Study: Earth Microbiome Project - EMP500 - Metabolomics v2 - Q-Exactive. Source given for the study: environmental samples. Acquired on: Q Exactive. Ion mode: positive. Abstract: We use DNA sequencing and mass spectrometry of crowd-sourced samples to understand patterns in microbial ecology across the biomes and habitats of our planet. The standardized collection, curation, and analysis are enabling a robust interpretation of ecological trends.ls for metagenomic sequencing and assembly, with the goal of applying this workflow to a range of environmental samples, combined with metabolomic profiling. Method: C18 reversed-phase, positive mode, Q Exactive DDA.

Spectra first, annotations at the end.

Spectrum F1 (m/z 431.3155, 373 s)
431.3181; 1.000 <C27H43O4+ (precursor)> | 413.3040; 0.293 <C27H41O3+ (loss of H2O)>
395.2937; 0.515 <C27H39O2+ (loss of 2 H2O)> | 377.2860; 0.115
367.3023; 0.107 | 271.2047; 0.134 <C19H27O+>
269.1906; 0.124 <C19H25O+> | 253.1951; 0.119 <C19H25+>
177.1270; 0.281 <C12H17O+> | 175.1120; 0.205 <C12H15O+>
173.1330; 0.101 <C13H17+> | 163.1119; 0.108 <C11H15O+>
161.1320; 0.127 <C12H17+> | 159.1167; 0.161 <C12H15+>
157.1010; 0.160 <C12H13+> | 149.1329; 0.116
149.0959; 0.141 <C10H13O+> | 147.1163; 0.211 <C11H15+>
145.1007; 0.131 <C11H13+> | 135.1165; 0.188 <C10H15+>
133.1010; 0.143 <C10H13+> | 125.0963; 0.100
123.1170; 0.101 | 123.0800; 0.118 <C8H11O+>
121.1011; 0.199 | 119.0855; 0.154 <C9H11+>
109.1009; 0.268 | 109.0651; 0.093 <C7H9O+>
107.0855; 0.226 <C8H11+> | 105.0701; 0.105
97.1012; 0.169 | 97.0648; 0.523 <C6H9O+>
95.0854; 0.360 <C7H11+> | 93.0698; 0.121
81.0700; 0.349 <C6H9+> | 69.0703; 0.097
Spectrum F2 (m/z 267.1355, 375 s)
249.1854; 0.040 | 249.1484; 0.021
211.0728; 0.106 <C7H16O5P+ (loss of C4H8)> | 209.1172; 0.057
167.1064; 0.044 <C10H15O2+> | 155.0467; 0.025
155.0103; 0.122 <C3H8O5P+> | 136.9997; 1.000 <C3H6O4P+>
133.1013; 0.022 | 123.1169; 0.023
123.0804; 0.034 | 121.1012; 0.024
119.0855; 0.029 | 109.1010; 0.044 <C8H13+>
109.0647; 0.027 | 109.0048; 0.068 <C2H6O3P+>
107.0854; 0.031 | 105.0699; 0.020
99.0802; 0.031 | 99.0439; 0.024
98.9841; 0.281 <H4O4P+> | 97.1010; 0.025
95.0853; 0.088 <C7H11+> | 93.0697; 0.035
83.0856; 0.030 | 81.0700; 0.076 <C6H9+>
79.0542; 0.024 | 71.0859; 0.057 <C5H11+>
69.0701; 0.049 <C5H9+> | 67.0545; 0.029
57.0703; 0.062 <C4H9+> | 55.0547; 0.030
Spectrum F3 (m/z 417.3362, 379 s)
417.3359; 0.699 <C27H45O3+ (precursor)> | 399.3275; 0.268
381.3148; 0.854 <C27H41O+ (loss of 2 H2O)> | 269.1895; 0.401
255.1745; 0.118 | 215.1430; 0.119 <C15H19O+>
203.1794; 0.123 | 185.1323; 0.126 <C14H17+>
177.1273; 0.638 <C12H17O+> | 175.1119; 0.136 <C12H15O+>
173.1323; 0.137 <C13H17+> | 161.1325; 0.173 <C12H17+>
159.1169; 0.241 <C12H15+> | 149.1325; 0.213 <C11H17+>
149.0961; 0.214 <C10H13O+> | 147.1167; 0.238 <C11H15+>
145.1012; 0.166 <C11H13+> | 135.1167; 0.223 <C10H15+>
133.1011; 0.212 <C10H13+> | 123.1169; 0.182 <C9H15+>
123.0802; 0.129 <C8H11O+> | 121.1012; 0.282
121.0645; 0.131 <C8H9O+> | 119.0853; 0.154 <C9H11+>
109.1011; 0.408 <C8H13+> | 109.0647; 0.187 <C7H9O+>
107.0853; 0.238 <C8H11+> | 105.0697; 0.152 <C8H9+>
97.1008; 0.113 <C7H13+> | 97.0648; 1.000 <C6H9O+>
95.0855; 0.485 <C7H11+> | 93.0698; 0.161 <C7H9+>
83.0856; 0.124 <C6H11+> | 81.0699; 0.361 <C6H9+>
69.0702; 0.280 <C5H9+> | 57.0703; 0.122 <C4H9+>
Spectrum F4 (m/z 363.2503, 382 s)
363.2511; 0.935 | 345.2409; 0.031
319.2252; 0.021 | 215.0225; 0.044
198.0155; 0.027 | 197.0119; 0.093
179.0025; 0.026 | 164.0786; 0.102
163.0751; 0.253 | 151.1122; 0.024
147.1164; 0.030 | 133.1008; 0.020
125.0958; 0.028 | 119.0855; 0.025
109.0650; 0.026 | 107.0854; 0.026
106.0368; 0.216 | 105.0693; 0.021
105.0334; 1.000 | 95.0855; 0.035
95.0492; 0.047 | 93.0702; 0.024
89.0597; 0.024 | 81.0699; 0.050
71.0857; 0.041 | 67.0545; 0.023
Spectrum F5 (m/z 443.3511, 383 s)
443.3524; 1.000 <C29H47O3+ (precursor)> | 425.3429; 0.093
253.0148; 0.114 | 249.1848; 0.067 <C16H25O2+>
235.0057; 0.066 | 231.1745; 0.069 <C16H23O+>
213.1633; 0.051 <C16H21+> | 203.1789; 0.078 <C15H23+>
189.1635; 0.070 <C14H21+> | 177.1633; 0.154 <C13H21+>
175.1482; 0.103 <C13H19+> | 173.1330; 0.056 <C13H17+>
163.1478; 0.129 <C12H19+> | 163.0753; 0.403 <C10H11O2+>
161.1326; 0.063 <C12H17+> | 159.1168; 0.061 <C12H15+>
150.9837; 0.050 | 149.1325; 0.050 <C11H17+>
149.0961; 0.077 <C10H13O+> | 147.1167; 0.079 <C11H15+>
135.1167; 0.093 <C10H15+> | 133.1012; 0.094 <C10H13+>
125.0961; 0.072 <C8H13O+> | 123.1167; 0.100 <C9H15+>
121.1012; 0.128 | 119.0858; 0.100 <C9H11+>
109.1011; 0.151 <C8H13+> | 107.0854; 0.111 <C8H11+>
105.0699; 0.069 <C8H9+> | 105.0334; 0.403 <C7H5O+>
95.0855; 0.172 <C7H11+> | 93.0699; 0.062 <C7H9+>
83.0857; 0.058 <C6H11+> | 81.0700; 0.125 <C6H9+>
69.0701; 0.076 <C5H9+> | 57.0704; 0.050 <C4H9+>
Spectrum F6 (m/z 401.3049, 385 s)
401.3047; 1.000 <C26H41O3+ (precursor)> | 383.2921; 0.131
365.2832; 0.076 <C26H37O+ (loss of 2 H2O)> | 201.1633; 0.045 <C15H21+>
197.1321; 0.044 <C15H17+> | 189.1639; 0.084 <C14H21+>
187.1481; 0.068 <C14H19+> | 175.1479; 0.066 <C13H19+>
175.1112; 0.102 <C12H15O+> | 173.1323; 0.059 <C13H17+>
171.1167; 0.040 <C13H15+> | 161.1324; 0.059 <C12H17+>
159.1167; 0.103 <C12H15+> | 157.1011; 0.103 <C12H13+>
149.1325; 0.049 <C11H17+> | 147.1167; 0.138 <C11H15+>
145.1012; 0.076 <C11H13+> | 135.1167; 0.107 <C10H15+>
133.1010; 0.127 <C10H13+> | 131.0852; 0.042 <C10H11+>
123.1165; 0.054 <C9H15+> | 121.1011; 0.070
119.0852; 0.078 <C9H11+> | 113.0960; 0.104 <C7H13O+>
109.1011; 0.092 <C8H13+> | 107.0853; 0.088 <C8H11+>
105.0698; 0.044 <C8H9+> | 97.1012; 0.044 <C7H13+>
97.0647; 0.042 <C6H9O+> | 95.0854; 0.108 <C7H11+>
93.0698; 0.062 <C7H9+> | 85.0648; 0.046 <C5H9O+>
83.0857; 0.058 <C6H11+> | 81.0700; 0.175 <C6H9+>
57.0340; 0.083 <C3H5O+> | 55.0546; 0.042 <C4H7+>
Spectrum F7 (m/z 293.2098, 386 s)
293.2090; 1.000 <C18H29O3+ (precursor)> | 275.2002; 0.123 <C18H27O2+ (loss of H2O)>
247.2056; 0.044 <C17H27O+ (loss of CH2O2)> | 177.1273; 0.031
163.1113; 0.048 <C11H15O+> | 151.1117; 0.069 <C10H15O+>
149.0962; 0.049 <C10H13O+> | 145.1013; 0.029 <C11H13+>
137.0960; 0.056 <C9H13O+> | 135.1170; 0.029 <C10H15+>
135.0806; 0.031 <C9H11O+> | 133.1009; 0.051 <C10H13+>
131.0852; 0.025 <C10H11+> | 125.0960; 0.063 <C8H13O+>
125.0595; 0.035 | 123.1166; 0.030 <C9H15+>
123.0804; 0.053 <C8H11O+> | 121.1011; 0.043
119.0854; 0.030 <C9H11+> | 109.1010; 0.043 <C8H13+>
109.0648; 0.025 <C7H9O+> | 107.0854; 0.056 <C8H11+>
105.0698; 0.046 <C8H9+> | 95.0855; 0.091 <C7H11+>
95.0490; 0.081 <C6H7O+> | 93.0698; 0.061 <C7H9+>
91.0542; 0.032 <C7H7+> | 83.0857; 0.030 <C6H11+>
81.0700; 0.101 <C6H9+> | 79.0543; 0.039 <C6H7+>
71.0858; 0.038 <C5H11+> | 69.0702; 0.039 <C5H9+>
67.0545; 0.068 <C5H7+> | 57.0703; 0.034 <C4H9+>
55.0547; 0.035 <C4H7+> | 55.0183; 0.031 <C3H3O+>
Spectrum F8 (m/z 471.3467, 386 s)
471.3470; 1.000 <C30H47O4+ (precursor)> | 453.3373; 0.023 <C30H45O3+ (loss of H2O)>
425.3410; 0.088 <C29H45O2+ (loss of CH2O2)> | 317.2119; 0.024 <C20H29O3+>
271.2055; 0.051 <C19H27O+> | 235.1691; 0.108 <C15H23O2+>
217.1586; 0.085 <C15H21O+> | 201.1633; 0.023
199.1479; 0.028 <C15H19+> | 191.1789; 0.032 <C14H23+>
189.1635; 0.186 <C14H21+> | 187.1481; 0.023
177.1640; 0.027 <C13H21+> | 175.1481; 0.085 <C13H19+>
175.1116; 0.024 | 173.1324; 0.023 <C13H17+>
161.1323; 0.034 <C12H17+> | 159.1163; 0.024
149.1326; 0.032 <C11H17+> | 147.1166; 0.038 <C11H15+>
145.1008; 0.025 | 135.1167; 0.062 <C10H15+>
133.1010; 0.056 <C10H13+> | 125.0963; 0.027
123.1166; 0.034 <C9H15+> | 121.1011; 0.072
119.0855; 0.065 <C9H11+> | 109.1012; 0.061 <C8H13+>
107.0855; 0.065 <C8H11+> | 105.0698; 0.043
98.9841; 0.036 | 97.1011; 0.032
95.0855; 0.097 <C7H11+> | 93.0699; 0.040 <C7H9+>
81.0700; 0.040 <C6H9+> | 69.0702; 0.030
Spectrum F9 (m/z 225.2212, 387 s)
225.2211; 0.128 <C15H29O+ (precursor)> | 207.2105; 0.079 <C15H27+ (loss of H2O)>
151.1480; 0.026 | 141.1272; 0.049 <C9H17O+ (loss of C6H12)>
137.1324; 0.046 <C10H17+ (loss of C5H12O)> | 123.1167; 0.141 <C9H15+>
113.0960; 0.856 <C7H13O+> | 111.1167; 0.046 <C8H15+>
109.1011; 0.203 <C8H13+> | 99.0803; 0.054 <C6H11O+>
97.1011; 0.125 <C7H13+> | 95.0854; 0.354 <C7H11+>
85.1012; 1.000 <C6H13+> | 85.0649; 0.028
83.0856; 0.079 <C6H11+> | 81.0700; 0.197 <C6H9+>
73.0650; 0.056 <C4H9O+> | 71.0858; 0.075 <C5H11+>
71.0494; 0.029 | 69.0702; 0.110 <C5H9+>
67.0545; 0.105 <C5H7+> | 57.0703; 0.269 <C4H9+>
57.0340; 0.022 | 55.0547; 0.077 <C4H7+>
Spectrum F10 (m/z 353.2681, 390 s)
353.2707; 0.529 <C21H37O4+ (precursor)> | 279.2317; 0.432
261.2226; 0.204 | 251.2366; 0.271
243.2105; 0.144 <C18H27+> | 233.2260; 0.141 <C17H29+>
183.1379; 0.286 | 169.1584; 0.159
163.1481; 0.133 <C12H19+> | 153.1274; 0.959
149.1324; 0.185 <C11H17+> | 137.1325; 0.144 <C10H17+>
135.1168; 0.666 <C10H15+> | 133.1013; 0.130 <C10H13+>
131.0854; 0.138 <C10H11+> | 123.1167; 0.218 <C9H15+>
121.1011; 0.569 | 119.0855; 0.141 <C9H11+>
111.0806; 0.121 <C7H11O+> | 109.1010; 0.671 <C8H13+>
107.0854; 0.577 <C8H11+> | 105.0697; 0.132 <C8H9+>
97.1012; 0.284 <C7H13+> | 97.0648; 0.200
95.0855; 0.990 <C7H11+> | 93.0699; 0.619 <C7H9+>
83.0856; 0.617 <C6H11+> | 81.0700; 0.980 <C6H9+>
79.0544; 0.267 <C6H7+> | 71.0858; 0.294
69.0702; 1.000 <C5H9+> | 67.0545; 0.593 <C5H7+>
57.0704; 0.275 <C4H9+> | 57.0339; 0.153 <C3H5O+>
55.0547; 0.266 <C4H7+> | 55.0183; 0.300
Spectrum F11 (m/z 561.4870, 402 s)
561.4874; 1.000 <C36H65O4+ (precursor)> | 543.4754; 0.120 <C36H63O3+ (loss of H2O)>
525.4648; 0.062 <C36H61O2+ (loss of 2 H2O)> | 449.3625; 0.076 <C28H49O4+>
419.3873; 0.093 <C28H51O2+> | 321.2789; 0.080 <C21H37O2+>
307.2625; 0.106 <C20H35O2+> | 293.2476; 0.083 <C19H33O2+>
173.1320; 0.085 <C13H17+> | 159.1166; 0.088 <C12H15+>
151.1480; 0.063 <C11H19+> | 149.1323; 0.079 <C11H17+>
145.1009; 0.084 <C11H13+> | 137.1324; 0.072 <C10H17+>
135.1167; 0.145 <C10H15+> | 133.1008; 0.087 <C10H13+>
131.0854; 0.073 <C10H11+> | 123.1167; 0.162 <C9H15+>
121.1010; 0.156 | 119.0854; 0.100 <C9H11+>
111.1166; 0.067 <C8H15+> | 109.1011; 0.310 <C8H13+>
107.0854; 0.133 <C8H11+> | 105.0698; 0.074 <C8H9+>
97.1011; 0.183 <C7H13+> | 95.0855; 0.586 <C7H11+>
93.0699; 0.137 <C7H9+> | 89.0597; 0.123
85.1013; 0.081 <C6H13+> | 83.0856; 0.227 <C6H11+>
81.0700; 0.552 <C6H9+> | 71.0858; 0.132 <C5H11+>
69.0701; 0.233 <C5H9+> | 67.0545; 0.359 <C5H7+>
57.0703; 0.166 <C4H9+> | 55.0547; 0.131 <C4H7+>
Spectrum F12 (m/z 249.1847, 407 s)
249.1847; 0.972 <C16H25O2+ (precursor)> | 231.1743; 0.209 <C16H23O+ (loss of H2O)>
213.1637; 0.176 <C16H21+ (loss of 2 H2O)> | 203.1794; 0.056 <C15H23+ (loss of CH2O2)>
193.1220; 0.164 <C12H17O2+ (loss of C4H8)> | 189.1634; 0.311 <C14H21+ (loss of C2H4O2)>
189.1277; 0.056 | 187.1477; 0.060
179.1065; 0.071 <C11H15O2+ (loss of C5H10)> | 175.1116; 0.092 <C12H15O+ (loss of C4H10O)>
171.1163; 0.054 <C13H15+ (loss of C3H10O2)> | 167.1064; 0.110 <C10H15O2+ (loss of C6H10)>
157.1010; 0.054 | 153.0908; 0.104 <C9H13O2+ (loss of C7H12)>
149.1324; 0.143 <C11H17+> | 149.0958; 0.095 <C10H13O+>
147.1164; 0.121 <C11H15+> | 135.1166; 1.000 <C10H15+>
135.0804; 0.113 <C9H11O+> | 133.1010; 0.270 <C10H13+>
121.1011; 0.429 | 119.0854; 0.157 <C9H11+>
109.1011; 0.178 <C8H13+> | 107.0854; 0.483 <C8H11+>
105.0698; 0.097 <C8H9+> | 101.0596; 0.060
97.1011; 0.055 <C7H13+> | 95.0854; 0.382 <C7H11+>
93.0698; 0.369 <C7H9+> | 91.0540; 0.058 <C7H7+>
83.0856; 0.092 <C6H11+> | 81.0700; 0.305 <C6H9+>
79.0543; 0.128 <C6H7+> | 69.0701; 0.101 <C5H9+>
67.0545; 0.106 <C5H7+> | 55.0547; 0.100 <C4H7+>
Spectrum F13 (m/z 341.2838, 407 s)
341.2866; 0.924 <C24H37O+ (precursor)> | 323.2731; 1.000 <C24H35+ (loss of H2O)>
267.2104; 0.072 <C20H27+ (loss of C4H10O)> | 241.1950; 0.091 <C18H25+>
229.1950; 0.071 <C17H25+> | 227.1793; 0.179 <C17H23+>
215.1791; 0.079 <C16H23+> | 213.1636; 0.215 <C16H21+>
201.1634; 0.093 <C15H21+> | 199.1478; 0.094 <C15H19+>
189.1635; 0.101 <C14H21+> | 187.1478; 0.133 <C14H19+>
185.1325; 0.055 <C14H17+> | 175.1479; 0.102 <C13H19+>
173.1323; 0.099 <C13H17+> | 163.1478; 0.076 <C12H19+>
161.1325; 0.120 <C12H17+> | 159.1169; 0.169 <C12H15+>
149.1325; 0.131 <C11H17+> | 147.1167; 0.115 <C11H15+>
145.1011; 0.098 <C11H13+> | 135.1167; 0.190 <C10H15+>
133.1010; 0.103 <C10H13+> | 131.0854; 0.057 <C10H11+>
123.1166; 0.069 <C9H15+> | 121.1011; 0.124
119.0854; 0.075 <C9H11+> | 109.1011; 0.164 <C8H13+>
107.0854; 0.121 <C8H11+> | 105.0699; 0.063 <C8H9+>
95.0855; 0.199 <C7H11+> | 93.0698; 0.085 <C7H9+>
85.0648; 0.125 <C5H9O+> | 83.0856; 0.057 <C6H11+>
81.0700; 0.175 <C6H9+> | 67.0545; 0.056 <C5H7+>
Spectrum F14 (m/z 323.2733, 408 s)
323.2732; 1.000 <C24H35+ (precursor)> | 267.2104; 0.058 <C20H27+ (loss of C4H8)>
253.1953; 0.035 <C19H25+ (loss of C5H10)> | 241.1951; 0.058 <C18H25+ (loss of C6H10)>
229.1950; 0.050 <C17H25+ (loss of C7H10)> | 227.1792; 0.087 <C17H23+ (loss of C7H12)>
215.1793; 0.058 <C16H23+> | 213.1635; 0.169 <C16H21+>
201.1634; 0.052 <C15H21+> | 199.1479; 0.065 <C15H19+>
189.1637; 0.032 <C14H21+> | 187.1478; 0.106 <C14H19+>
185.1323; 0.039 <C14H17+> | 175.1478; 0.046 <C13H19+>
173.1323; 0.058 <C13H17+> | 171.1166; 0.033 <C13H15+>
163.1481; 0.029 <C12H19+> | 161.1324; 0.086 <C12H17+>
159.1167; 0.092 <C12H15+> | 149.1324; 0.052 <C11H17+>
147.1167; 0.060 <C11H15+> | 145.1011; 0.065 <C11H13+>
135.1166; 0.091 <C10H15+> | 133.1010; 0.061 <C10H13+>
131.0854; 0.041 <C10H11+> | 123.1167; 0.054 <C9H15+>
121.1010; 0.063 | 119.0855; 0.056 <C9H11+>
109.1011; 0.093 <C8H13+> | 107.0854; 0.073 <C8H11+>
105.0699; 0.060 <C8H9+> | 95.0854; 0.112 <C7H11+>
93.0698; 0.044 <C7H9+> | 83.0856; 0.032 <C6H11+>
81.0699; 0.109 <C6H9+> | 67.0545; 0.040 <C5H7+>
Spectrum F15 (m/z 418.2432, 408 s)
299.1484; 0.073 <C15H23O6+> | 271.0810; 0.278
243.0862; 0.107 <C11H15O6+> | 225.0759; 0.061 <C11H13O5+>
215.0184; 0.451 <C8H7O7+> | 197.0811; 0.025
197.0084; 0.022 | 187.0235; 1.000 <C7H7O6+>
169.0130; 0.542 <C7H5O5+> | 159.0287; 0.486 <C6H7O5+>
141.0181; 0.575 <C6H5O4+> | 133.0856; 0.032
123.0074; 0.136 | 113.0229; 0.024
97.0284; 0.032 | 89.0596; 0.076 <C4H9O2+>
71.0858; 0.044 <C5H11+> | 57.0703; 0.104 <C4H9+>
Spectrum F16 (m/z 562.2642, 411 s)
365.1590; 0.060 <C19H25O7+> | 221.1172; 0.024
193.0856; 0.149 <C11H13O3+> | 163.0752; 1.000 <C10H11O2+>
149.0596; 0.863 <C9H9O2+> | 127.0753; 0.047 <C7H11O2+>
105.0334; 0.419 <C7H5O+> | 89.0596; 0.023
Spectrum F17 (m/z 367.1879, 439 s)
311.1253; 0.025 | 237.0520; 0.075 <C8H14O6P+>
198.9998; 0.057 <C4H8O7P+> | 180.9894; 1.000 <C4H6O6P+>
162.9789; 0.231 <C4H4O5P+> | 152.9945; 0.288 <C3H6O5P+>
134.9838; 0.040 | 57.0703; 0.032
Spectrum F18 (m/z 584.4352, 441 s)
385.2079; 0.068 <C16H33O10+> | 371.2279; 0.029
271.2622; 0.024 | 235.1178; 0.053 <C10H19O6+>
207.1224; 0.055 <C9H19O5+> | 191.0915; 0.034
183.2101; 0.036 | 177.1118; 0.170 <C8H17O4+>
175.0960; 0.048 <C8H15O4+> | 163.0960; 0.039
147.1011; 0.031 | 147.0649; 0.133 <C6H11O4+>
133.0858; 0.582 <C6H13O3+> | 131.0701; 0.097 <C6H11O3+>
127.1477; 0.033 | 121.0861; 0.022
117.0909; 0.045 <C6H13O2+> | 113.1322; 0.054 <C8H17+>
111.1164; 0.030 | 107.0700; 0.043 <C4H11O3+>
103.0751; 0.122 <C5H11O2+> | 103.0389; 0.938 <C4H7O3+>
99.1166; 0.056 <C7H15+> | 97.1011; 0.041 <C7H13+>
95.0853; 0.021 | 89.0596; 1.000 <C4H9O2+>
87.0441; 0.248 <C4H7O2+> | 85.1012; 0.328 <C6H13+>
83.0854; 0.037 | 73.0650; 0.058 <C4H9O+>
71.0858; 0.484 <C5H11+> | 69.0700; 0.045 <C5H9+>
59.0496; 0.084 <C3H7O+> | 57.0703; 0.440 <C4H9+>

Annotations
F1 (431.3155): Level 3: C27H42O4 | [M+H]+ | C(=O)(O)C(C)CCCC(C)C1CCC2C3C(O)C=C4CC(=O)CCC4(C)C3CCC12C or isomer
F2 (267.1355): Likely formula C11H23O5P ([M+H]+, ion C11H24O5P+). Class: Organic phosphonic acids and derivatives.
F3 (417.3362): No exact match. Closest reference: cholestan-6-oxo-3,5-diol (LMST01010126), CC(C)CCCC(C)C1CCC2C3CC(=O)C4(O)CC(O)CCC4(C)C3CCC12C ([M+H-H2O]+ 401.3414), shifted by +15.9949 (+O). Ion formula C27H45O3+. Likely change: an extra oxygen (hydroxylated or oxidized form). Treat the relationship as a lead only.
F4 (363.2503): Not annotated.
F5 (443.3511): Composition C29H47O3+; not identified further.
F6 (401.3049): Composition C26H41O3+; not identified further. Class: Steroids and steroid derivatives.
Ranked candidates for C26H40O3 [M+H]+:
- CCC(=O)CCC(C)C1CCC2C3CCC4=CC(=O)CCC4(C)C3(O)CCC12C, p=7%
- CCC(=O)CCC(C)C1CCC2C3C(=O)C=C4CC(O)CCC4(C)C3CCC12C (in silico), p=6%
- not listed, p=87%
F7 (293.2098): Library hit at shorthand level: FA 18:3;O2 | C18H30O4 | [M+H-H2O]+. Only the carbons, unsaturation and extra oxygens of the chain are known. Compound class: fatty acid.
F8 (471.3467): Level 3: C30H46O4 | [M+H]+ | enoxolone or isomer | CC1(C(=O)O)CCC2(C)CCC3(C)C(=CC(=O)C4C5(C)CCC(O)C(C)(C)C5CCC43C)C2C1 Alternative with the same formula: CC1(C(=O)O)CCC2(C)CCC3(C)C(=C2C1)CC(=O)C1C2(C)CCC(O)C(C)(C)C2CCC13C. Belongs to Lipids and lipid-like molecules > Prenol lipids.
F9 (225.2212): Composition C15H29O+; not identified further.
F10 (353.2681): [M+H]+ of C21H36O4. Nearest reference: MG 18:3; the fit is partial. The chain is known only by its carbons and double bonds. (monoacylglycerol)
F11 (561.4870): Composition C36H65O4+; not identified further. Estimated probability 1.00.
F12 (249.1847): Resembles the [M+H-H2O]+ spectrum of FA 18:3;O (m/z 277.2162); the precursor differs by -C2H4. Ion formula C16H25O2+. The scaffold is a hypothesis.
F13 (341.2838): Lithocholic acid, C24H40O3, [M+H-2H2O]+, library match (level 2). SMILES CC(CCC(=O)O)C1CCC2C3CCC4CC(O)CCC4(C)C3CCC12C. (Steroids and steroid derivatives)
F14 (323.2733): Composition C24H35+; not identified further. Estimated probability 0.94.
F15 (418.2432): Likely formula C20H32O8 ([M+NH4]+, ion C20H36NO8+). Class: Carboxylic acids and derivatives. Estimated probability 0.98.
F16 (562.2642): Likely formula C29H36O10 ([M+NH4]+, ion C29H40NO10+). Class: Benzene and substituted derivatives. Estimated probability 0.90.
F17 (367.1879): Likely formula C16H31O7P ([M+H]+, ion C16H32O7P+). Class: Organic phosphonic acids and derivatives. Estimated probability 0.94.
Ranked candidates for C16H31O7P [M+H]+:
- CCCCOC(=O)CC(C(=O)O)P(=O)(OCCCC)OCCCC (in silico), p=7%
- CCCCOC(=O)CC(C(=O)OCCCC)P(=O)(OCC)OCC (in silico), p=5%
- not listed, p=88%
F18 (584.4352): Likely formula C29H58O10 ([M+NH4]+, ion C29H62NO10+). Class: Carboxylic acids and derivatives. Estimated probability 1.00.
Ranked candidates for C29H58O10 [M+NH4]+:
- CCCCCCCCCCCCCOCCOCCOCCOCCOCCOCCOCCOCC(=O)O, p=50%
- not listed, p=50%
